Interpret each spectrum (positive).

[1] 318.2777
55.0533 568
56.0495 130
57.0695 132
67.0546 111
69.0705 350
70.0646 167 C4H8N+
84.0797 115
91.0545 999 C7H7+
92.0564 101
96.0798 528 C6H10N+
105.0701 116 C8H9+
117.0682 311 C9H9+
119.0715 172
132.0798 110 C9H10N+
133.0625 123
134.0955 571 C9H12N+
146.0937 212
148.1119 148 C10H14N+
170.1894 472 C11H24N+
173.1159 119
300.2678 397 C21H34N+ loss of H2O
301.2766 111
Annotation: Tentative: Preussin (C21H35NO, [M+H]+), CCCCCCCCCC1CC(O)C(Cc2ccccc2)N1C, or a close isomer. RT 2.2 min.

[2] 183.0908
115.0533 999 C9H7+ loss of C3H4N2
116.0560 98
141.0570 88
142.0661 48 C10H8N+ loss of C2H3N
154.0662 48 C11H8N+ loss of CH3N
168.0692 133
183.0906 90 C12H11N2+ (precursor)
Annotation: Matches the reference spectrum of Harman. Formula C12H10N2, ion [M+H]+, structure Cc1nccc2c1[nH]c1ccccc12. RT 1.1 min.

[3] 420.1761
57.0657 48
89.0604 93
96.0387 104
133.0830 156
139.1125 68 C9H15O+
149.1345 71 C8H18FO+
247.1683 104
263.0668 137 C15H10F3O+
323.0506 50
353.0767 80
364.1120 999 C19H17F3NO3+ loss of C4H8
364.8753 45
365.1219 181
366.1270 42
381.1233 105
420.1781 310 C23H25F3NO3+ (precursor)
Annotation: C23H25F3NO3+ fits the precursor and fragments; [M+H]+ of C23H24F3NO3. Structure not assigned. RT 2.3 min.

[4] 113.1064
56.0497 123 C3H6N+ loss of C3H7N
57.9347 92
58.0652 999 C3H8N+ loss of C3H5N
65.0381 125
72.0784 135
74.0969 41 C4H12N+ loss of C2HN
74.9328 53
Annotation: Ion C6H13N2+, likely [M+H]+ of C6H12N2; structure open. RT 0.4 min.

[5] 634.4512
57.0680 100
71.0842 363 C5H11+
72.0920 143
85.0984 156
89.0598 576 C4H9O2+
133.0856 566 C6H13O3+
134.0858 368
165.0944 130
177.1133 337 C8H17O4+
178.1129 105
221.1299 141 C17H17+
265.1614 355 C12H25O6+
279.1673 104
291.2338 299 C19H31O2+
299.1779 149 C23H23+
359.2001 175
467.3270 121
491.2849 117 C24H43O10+
492.2820 354 C23H42NO10+
617.4271 413 C33H61O10+ loss of NH3
618.4288 321
634.4496 999 C33H64NO10+ (precursor)
Annotation: The ion is C33H64NO10+. RT 2.5 min.

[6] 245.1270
57.0200 67
70.0652 999 C4H8N+
91.0522 45
98.0584 232 C5H8NO+
99.0616 70
105.0689 54 C8H9+
115.0814 62
120.0815 723 C8H10N+
121.0839 97
125.0927 135
154.0801 82
155.0677 61
156.0733 67
162.1003 78
172.1118 105 C12H14N+ loss of C2H3NO2
174.1228 56
204.9439 72
206.9272 45
217.1277 47
228.0967 93
230.1859 61
245.1275 99 C14H17N2O2+ (precursor)
Annotation: Ion C14H17N2O2+, likely [M+H]+ of C14H16N2O2; structure open. RT 1.3 min.
Chance of each structure: cyclo(L-Phe-D-Pro), O=C1NC(Cc2ccccc2)C(=O)N2CCCC12 as [M+H]+, p=26%; Prolylyphenylalanine, O=C(O)C(Cc1ccccc1)NC(=O)C1CCCN1 as [M+H-H2O]+, p=5%; not listed, p=69%

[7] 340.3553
55.0524 41
57.0697 999 C4H9+
58.0742 44
60.0456 64 C2H6NO+
69.0710 145 C5H9+
71.0843 79 C5H11+
74.0587 53 C3H8NO+
82.0629 49
88.0755 271 C4H10NO+
98.0686 46
102.0929 135
103.0992 53
284.2983 232
285.2944 143
Annotation: Ion C22H46NO+, likely [M+H]+ of C22H45NO; structure open. RT 3.2 min.

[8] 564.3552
73.0287 59
73.0628 151
89.0595 922 C4H9O2+
91.0738 84
97.0703 59
131.0678 116
133.0843 999 C6H13O3+
134.0856 124
140.0695 121
166.0826 132
177.1105 558 C8H17O4+
221.1401 104
265.1577 77 C19H21O+
397.2363 49
444.3542 43
460.2753 67
547.3325 439 C24H51O13+ loss of NH3
548.3329 147
564.3600 279 C24H54NO13+ (precursor)
Annotation: Level 3: C24H50O13 | [M+NH4]+ | dodecaethylene glycol or isomer | OCCOCCOCCOCCOCCOCCOCCOCCOCCOCCOCCOCCO. RT 1.1 min.

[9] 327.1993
89.0596 646 C4H9O2+ from *CCOCCO
91.0764 45 C4H11O2+ from *CCOCCO
133.0858 999 C6H13O3+ from *CCOCCOCCO
177.1103 166 C8H17O4+ from *CCOCCOCCOCCO
219.1154 66
239.1486 173 C10H23O6+ from *OCCOCCOCCOCCOCCO
272.0424 45
283.1662 142
284.1739 57
327.1989 903 C14H31O8+ (precursor)
Annotation: C14H30O8, seen as [M+H]+; assigned to heptaethylene glycol, OCCOCCOCCOCCOCCOCCOCCO. RT 0.9 min.
Chance of each structure for C14H30O8 [M+H]+: heptaethylene glycol, OCCOCCOCCOCCOCCOCCOCCO, p=92%; not listed, p=8%

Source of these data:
Organism: Antarctic bacteria
Mass spectrometer: Agilent QTOF
Treatment: sodium nitroprusside (SNP)
Dataset: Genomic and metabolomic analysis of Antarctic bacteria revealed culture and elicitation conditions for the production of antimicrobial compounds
